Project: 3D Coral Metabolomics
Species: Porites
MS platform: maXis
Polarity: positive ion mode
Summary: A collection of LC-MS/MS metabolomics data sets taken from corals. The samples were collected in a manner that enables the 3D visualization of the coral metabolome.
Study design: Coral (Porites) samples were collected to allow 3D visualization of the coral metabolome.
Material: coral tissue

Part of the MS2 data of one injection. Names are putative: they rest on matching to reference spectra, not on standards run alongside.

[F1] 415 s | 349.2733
109.0658: 0.11 (C7H9O+)
123.0789: 0.25
129.0698: 0.11 (C10H9+)
131.0867: 0.14 (C10H11+)
135.0837: 0.09
145.1004: 0.11 (C11H13+)
171.1159: 0.09 (C13H15+)
179.1432: 1.00 (C12H19O+)
180.1403: 0.14
200.0945: 0.08
Identity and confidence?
Ion formula C22H37O3+; adduct and structure open.
Candidates for C22H36O3 [M+H]+, with the chance of each: 12,15-Epoxy-13,14-dimethyleicosa-10,12,14-trienoic acid, CCCCCc1oc(C=CCCCCCCCCC(=O)O)c(C)c1C: 0.15; CCCC=Cc1oc(CCCCCCCCCCC(=O)O)c(C)c1C: 0.05; COCC1CC2(C)C(CCC3C2CCC2(C)C3CCC2(C)O)CC1=O: 0.03; none of these: 0.77

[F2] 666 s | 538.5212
168.0371: 0.10
184.0263: 0.09
229.0033: 0.09
252.2703: 0.21 (C17H34N+)
256.2617: 0.12 (C16H34NO+)
264.2687: 1.00 (C18H34N+)
265.2707: 0.22
282.2802: 0.40 (C18H36NO+)
283.2816: 0.14
536.6139: 0.16
Annotation?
Level 3: Cer 18:1;O2/16:0 | C34H67NO3 | [M+H]+.

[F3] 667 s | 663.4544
439.2032: 0.33 (C26H32O4P+)
440.2029: 0.13
495.2662: 1.00 (C30H40O4P+)
496.2702: 0.55
497.2698: 0.13
551.3290: 0.73 (C34H48O4P+)
551.3845: 0.11
552.3350: 0.37
607.3903: 0.32 (C38H56O4P+)
608.3893: 0.12
What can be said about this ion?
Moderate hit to Tris(2,4-di-tert-butylphenyl)phosphate, c1(OP(=O)(Oc2ccc(C(C)(C)C)cc2C(C)(C)C)Oc2ccc(C(C)(C)C)cc2C(C)(C)C)ccc(C(C)(C)C)cc1C(C)(C)C; C42H63O4P as [M+H]+. The formula is firmer than the structure. (Organic acids and derivatives / Organic phosphoric acids and derivatives)
